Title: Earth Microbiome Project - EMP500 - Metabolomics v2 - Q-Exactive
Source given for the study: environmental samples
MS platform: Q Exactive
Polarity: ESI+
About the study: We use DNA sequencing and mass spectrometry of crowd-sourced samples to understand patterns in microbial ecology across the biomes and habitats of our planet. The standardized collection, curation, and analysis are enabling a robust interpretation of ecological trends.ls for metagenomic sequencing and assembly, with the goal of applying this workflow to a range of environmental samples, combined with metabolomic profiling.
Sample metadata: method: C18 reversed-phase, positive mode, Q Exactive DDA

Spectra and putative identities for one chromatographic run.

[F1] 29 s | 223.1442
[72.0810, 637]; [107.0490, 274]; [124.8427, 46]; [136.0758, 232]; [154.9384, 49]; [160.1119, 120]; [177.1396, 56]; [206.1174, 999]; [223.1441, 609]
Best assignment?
Ion formula C12H19N2O2+; adduct and structure open. Likely class: Benzene and substituted derivatives.
Fragment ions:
- 223.1441 = C12H19N2O2+ (precursor)
- 206.1174 = C12H16NO2+
- 160.1119 = C11H14N+
- 136.0758 = C8H10NO+
- 107.0490 = C7H7O+
- 72.0810 = C4H10N+

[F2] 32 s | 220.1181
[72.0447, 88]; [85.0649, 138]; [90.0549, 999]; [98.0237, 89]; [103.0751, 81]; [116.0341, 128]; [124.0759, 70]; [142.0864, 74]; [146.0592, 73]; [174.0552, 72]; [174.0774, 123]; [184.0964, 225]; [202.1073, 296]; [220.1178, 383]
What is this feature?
[M+H]+, C9H17NO5, CC(C)(CO)C(O)C(=O)NCCC(=O)O, pantothenic acid [level 2]. Belongs to Organic oxygen compounds > Organooxygen compounds.
Fragment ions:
- 220.1178 = C9H18NO5+ (precursor)
- 202.1073 = C9H16NO4+
- 184.0964 = C9H14NO3+
- 142.0864 = C7H12NO2+
- 124.0759 = C7H10NO+
- 116.0341 = C4H6NO3+ (*C(=O)NCCC(=O)O)
- 103.0751 = C5H11O2+ (*C(O)C(C)(C)CO)
- 98.0237 = C4H4NO2+
- 90.0549 = C3H8NO2+
- 85.0649 = C5H9O+
- 72.0447 = C3H6NO+

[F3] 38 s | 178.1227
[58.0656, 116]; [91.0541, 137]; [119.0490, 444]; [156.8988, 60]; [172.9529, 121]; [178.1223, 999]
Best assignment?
Likely formula C11H15NO ([M+H]+, ion C11H16NO+).
Fragment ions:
- 178.1223 = C11H16NO+ (precursor)
- 119.0490 = C8H7O+
- 91.0541 = C7H7+
- 58.0656 = C3H8N+

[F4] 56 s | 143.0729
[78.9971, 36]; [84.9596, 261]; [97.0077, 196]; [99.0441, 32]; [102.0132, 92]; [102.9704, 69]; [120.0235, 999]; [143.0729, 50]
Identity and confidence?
No confident match or formula.

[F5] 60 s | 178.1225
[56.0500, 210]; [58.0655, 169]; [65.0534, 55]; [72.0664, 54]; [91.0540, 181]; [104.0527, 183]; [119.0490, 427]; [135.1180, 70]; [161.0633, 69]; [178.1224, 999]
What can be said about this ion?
Likely formula C11H15NO ([M+H]+, ion C11H16NO+).
Fragment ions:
- 178.1224 = C11H16NO+ (precursor)
- 119.0490 = C8H7O+
- 91.0540 = C7H7+
- 58.0655 = C3H8N+
- 56.0500 = C3H6N+

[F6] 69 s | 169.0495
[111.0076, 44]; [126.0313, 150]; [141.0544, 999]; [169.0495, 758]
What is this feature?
Likely formula C8H8O4 ([M+H]+, ion C8H9O4+).
Possible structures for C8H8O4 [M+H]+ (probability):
- 0.33 3-methoxy-6-methylcyclohex-5-ene-1,2,4-trione, COC1C(=O)C=C(C)C(=O)C1=O
- 0.04 1-(3-acetyl-1,4-dioxin-2-yl)ethanone, CC(=O)C1=C(C(C)=O)OC=CO1
- 0.03 2,5-dihydroxy-3-methoxybenzaldehyde, COc1cc(O)cc(C=O)c1O
- 0.60 none of these
Fragment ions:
- 169.0495 = C8H9O4+ (precursor)
- 141.0544 = C7H9O3+
- 126.0313 = C6H6O3+•
- 111.0076 = C5H3O3+

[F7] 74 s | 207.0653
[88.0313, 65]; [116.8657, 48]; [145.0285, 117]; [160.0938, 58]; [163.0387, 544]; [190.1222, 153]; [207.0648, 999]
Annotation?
Ion formula C11H11O4+; adduct and structure open.
Fragment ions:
- 207.0648 = C11H11O4+ (precursor)
- 163.0387 = C9H7O3+
- 145.0285 = C9H5O2+
- 88.0313 = C7H4+•

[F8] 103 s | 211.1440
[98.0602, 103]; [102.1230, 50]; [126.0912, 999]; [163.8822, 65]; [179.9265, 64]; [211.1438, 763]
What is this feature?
Likely formula C11H18N2O2 ([M+H]+, ion C11H19N2O2+). Likely class: Carboxylic acids and derivatives.
Possible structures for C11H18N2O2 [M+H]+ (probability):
- 0.13 1-[3-(2-oxopyrrolidin-1-yl)propyl]pyrrolidin-2-one, O=C1CCCN1CCCN1CCCC1=O
- 0.87 none of these
Fragment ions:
- 211.1438 = C11H19N2O2+ (precursor)
- 126.0912 = C7H12NO+
- 98.0602 = C5H8NO+

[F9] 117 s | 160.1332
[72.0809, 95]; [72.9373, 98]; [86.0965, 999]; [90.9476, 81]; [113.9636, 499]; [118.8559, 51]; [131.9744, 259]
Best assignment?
Ion formula C8H18NO2+; adduct and structure open.
Fragment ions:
- 86.0965 = C5H12N+
- 72.0809 = C4H10N+

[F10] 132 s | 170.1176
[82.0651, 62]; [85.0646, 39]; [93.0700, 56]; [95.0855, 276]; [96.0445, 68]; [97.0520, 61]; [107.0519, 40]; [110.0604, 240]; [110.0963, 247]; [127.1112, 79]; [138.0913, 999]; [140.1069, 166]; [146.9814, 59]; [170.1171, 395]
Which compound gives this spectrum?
Ion formula C9H16NO2+; adduct and structure open.
Fragment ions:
- 170.1171 = C9H16NO2+ (precursor)
- 140.1069 = C8H14NO+
- 138.0913 = C8H12NO+
- 127.1112 = C8H15O+
- 110.0963 = C7H12N+
- 110.0604 = C6H8NO+
- 96.0445 = C5H6NO+
- 95.0855 = C7H11+
- 93.0700 = C7H9+
- 82.0651 = C5H8N+

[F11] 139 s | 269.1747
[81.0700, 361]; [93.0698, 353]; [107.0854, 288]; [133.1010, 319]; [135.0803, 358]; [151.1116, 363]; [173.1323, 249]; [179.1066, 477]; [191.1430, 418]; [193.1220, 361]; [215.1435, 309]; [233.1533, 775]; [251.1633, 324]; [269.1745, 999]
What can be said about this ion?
Likely formula C15H24O4 ([M+H]+, ion C15H25O4+).
Possible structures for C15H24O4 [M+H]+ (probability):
- 0.10 Deoxydihydro-artemisinin, CC1CCC2C(C)C(O)OC3OC4(C)CCC1C32O4
- 0.03 CC1CCC2C(C)COC3OC4(C)CCC1C32OO4
- 0.87 none of these
Fragment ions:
- 269.1745 = C15H25O4+ (precursor)
- 251.1633 = C15H23O3+
- 233.1533 = C15H21O2+
- 215.1435 = C15H19O+
- 193.1220 = C12H17O2+
- 191.1430 = C13H19O+
- 179.1066 = C11H15O2+
- 173.1323 = C13H17+
- 151.1116 = C10H15O+
- 135.0803 = C9H11O+
- 133.1010 = C10H13+
- 107.0854 = C8H11+
- 93.0698 = C7H9+
- 81.0700 = C6H9+

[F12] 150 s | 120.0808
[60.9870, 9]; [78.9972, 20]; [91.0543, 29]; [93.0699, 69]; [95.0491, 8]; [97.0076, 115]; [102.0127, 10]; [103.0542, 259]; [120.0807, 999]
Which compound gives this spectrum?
Ion formula C8H10N+; adduct and structure open.
Fragment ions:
- 120.0807 = C8H10N+ (precursor)
- 103.0542 = C8H7+
- 93.0699 = C7H9+
- 91.0543 = C7H7+

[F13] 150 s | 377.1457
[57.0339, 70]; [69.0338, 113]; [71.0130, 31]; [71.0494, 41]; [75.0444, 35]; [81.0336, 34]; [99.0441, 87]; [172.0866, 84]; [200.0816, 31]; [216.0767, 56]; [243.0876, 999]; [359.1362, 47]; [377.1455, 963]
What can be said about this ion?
Level 2: Riboflavin | C17H20N4O6 | [M+H]+ | Cc1cc2nc3c(=O)[nH]c(=O)nc-3n(CC(O)C(O)C(O)CO)c2cc1C.
Fragment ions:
- 377.1455 = C17H21N4O6+ (precursor)
- 243.0876 = C12H11N4O2+ (*n1c2nc(=O)[nH]c(=O)c-2nc2cc(C)c(C)cc21)
- 216.0767 = C11H10N3O2+
- 200.0816 = C11H10N3O+
- 172.0866 = C10H10N3+
- 99.0441 = C5H7O2+
- 81.0336 = C5H5O+
- 75.0444 = C3H7O2+
- 71.0494 = C4H7O+
- 71.0130 = C3H3O2+
- 69.0338 = C4H5O+
- 57.0339 = C3H5O+

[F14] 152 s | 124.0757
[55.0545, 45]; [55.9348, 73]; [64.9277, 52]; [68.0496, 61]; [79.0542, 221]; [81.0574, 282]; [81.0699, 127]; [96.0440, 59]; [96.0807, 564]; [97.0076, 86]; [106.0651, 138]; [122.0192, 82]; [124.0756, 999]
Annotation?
Ion formula C7H10NO+; adduct and structure open.
Fragment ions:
- 124.0756 = C7H10NO+ (precursor)
- 106.0651 = C7H8N+
- 96.0807 = C6H10N+
- 96.0440 = C5H6NO+
- 81.0699 = C6H9+
- 79.0542 = C6H7+
- 68.0496 = C4H6N+
- 55.0545 = C4H7+

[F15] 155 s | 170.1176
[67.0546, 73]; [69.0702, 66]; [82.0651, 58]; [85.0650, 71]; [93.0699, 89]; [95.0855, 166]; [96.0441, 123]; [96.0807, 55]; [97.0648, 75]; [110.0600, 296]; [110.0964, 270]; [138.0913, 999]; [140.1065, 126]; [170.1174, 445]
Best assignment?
Ion formula C9H16NO2+; adduct and structure open.
Fragment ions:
- 170.1174 = C9H16NO2+ (precursor)
- 140.1065 = C8H14NO+
- 138.0913 = C8H12NO+
- 110.0964 = C7H12N+
- 110.0600 = C6H8NO+
- 97.0648 = C6H9O+
- 96.0807 = C6H10N+
- 96.0441 = C5H6NO+
- 95.0855 = C7H11+
- 93.0699 = C7H9+
- 85.0650 = C5H9O+
- 82.0651 = C5H8N+
- 69.0702 = C5H9+
- 67.0546 = C5H7+

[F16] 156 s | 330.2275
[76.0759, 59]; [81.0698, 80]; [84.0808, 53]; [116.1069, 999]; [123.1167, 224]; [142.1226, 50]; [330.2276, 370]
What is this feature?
Likely formula C17H31NO5 ([M+H]+, ion C17H32NO5+).
Possible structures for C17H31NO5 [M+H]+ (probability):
- 0.09 COCCN1C(C)(C)CC(OC(=O)CCCC(=O)O)CC1(C)C (in silico)
- 0.06 COCCN1C(C)(C)CC(OC(=O)CCC(=O)OC)CC1(C)C (in silico)
- 0.85 none of these
Fragment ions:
- 330.2276 = C17H32NO5+ (precursor)
- 142.1226 = C8H16NO+
- 123.1167 = C9H15+
- 116.1069 = C6H14NO+
- 84.0808 = C5H10N+
- 81.0698 = C6H9+
- 76.0759 = C3H10NO+

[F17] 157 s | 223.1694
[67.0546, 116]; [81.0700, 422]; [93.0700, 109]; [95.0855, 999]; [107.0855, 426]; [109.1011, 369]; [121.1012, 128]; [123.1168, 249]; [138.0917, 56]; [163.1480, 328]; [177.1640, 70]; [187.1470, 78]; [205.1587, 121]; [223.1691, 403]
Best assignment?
Ion formula C14H23O2+; adduct and structure open.
Fragment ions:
- 223.1691 = C14H23O2+ (precursor)
- 205.1587 = C14H21O+
- 177.1640 = C13H21+
- 163.1480 = C12H19+
- 123.1168 = C9H15+
- 121.1012 = C9H13+
- 109.1011 = C8H13+
- 107.0855 = C8H11+
- 95.0855 = C7H11+
- 93.0700 = C7H9+
- 81.0700 = C6H9+
- 67.0546 = C5H7+

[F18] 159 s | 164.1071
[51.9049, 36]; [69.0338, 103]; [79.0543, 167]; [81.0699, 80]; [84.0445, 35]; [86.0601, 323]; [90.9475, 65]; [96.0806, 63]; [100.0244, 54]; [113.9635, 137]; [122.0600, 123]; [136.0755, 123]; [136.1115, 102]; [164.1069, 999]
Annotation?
Ion formula C10H14NO+; adduct and structure open.
Fragment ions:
- 164.1069 = C10H14NO+ (precursor)
- 136.1115 = C9H14N+
- 136.0755 = C8H10NO+
- 122.0600 = C7H8NO+
- 96.0806 = C6H10N+
- 86.0601 = C4H8NO+
- 84.0445 = C4H6NO+
- 81.0699 = C6H9+
- 79.0543 = C6H7+
- 69.0338 = C4H5O+

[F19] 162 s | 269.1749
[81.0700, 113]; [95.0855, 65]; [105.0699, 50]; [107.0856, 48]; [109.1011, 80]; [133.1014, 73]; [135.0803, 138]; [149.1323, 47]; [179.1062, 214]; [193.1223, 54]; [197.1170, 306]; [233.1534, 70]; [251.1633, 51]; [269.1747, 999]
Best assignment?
Ion formula C15H25O4+; adduct and structure open.
Fragment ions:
- 269.1747 = C15H25O4+ (precursor)
- 251.1633 = C15H23O3+
- 233.1534 = C15H21O2+
- 197.1170 = C11H17O3+
- 193.1223 = C12H17O2+
- 179.1062 = C11H15O2+
- 149.1323 = C11H17+
- 135.0803 = C9H11O+
- 133.1014 = C10H13+
- 109.1011 = C8H13+
- 107.0856 = C8H11+
- 105.0699 = C8H9+
- 95.0855 = C7H11+
- 81.0700 = C6H9+

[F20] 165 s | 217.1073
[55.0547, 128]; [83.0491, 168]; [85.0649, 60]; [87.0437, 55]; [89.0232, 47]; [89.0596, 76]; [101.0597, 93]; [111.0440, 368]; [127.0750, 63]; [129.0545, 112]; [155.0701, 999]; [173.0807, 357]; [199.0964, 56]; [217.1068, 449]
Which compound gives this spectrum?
Ion formula C10H17O5+; adduct and structure open.
Fragment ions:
- 217.1068 = C10H17O5+ (precursor)
- 199.0964 = C10H15O4+
- 173.0807 = C8H13O4+
- 155.0701 = C8H11O3+
- 129.0545 = C6H9O3+
- 127.0750 = C7H11O2+
- 111.0440 = C6H7O2+
- 101.0597 = C5H9O2+
- 89.0596 = C4H9O2+
- 89.0232 = C3H5O3+
- 87.0437 = C4H7O2+
- 85.0649 = C5H9O+
- 83.0491 = C5H7O+
- 55.0547 = C4H7+
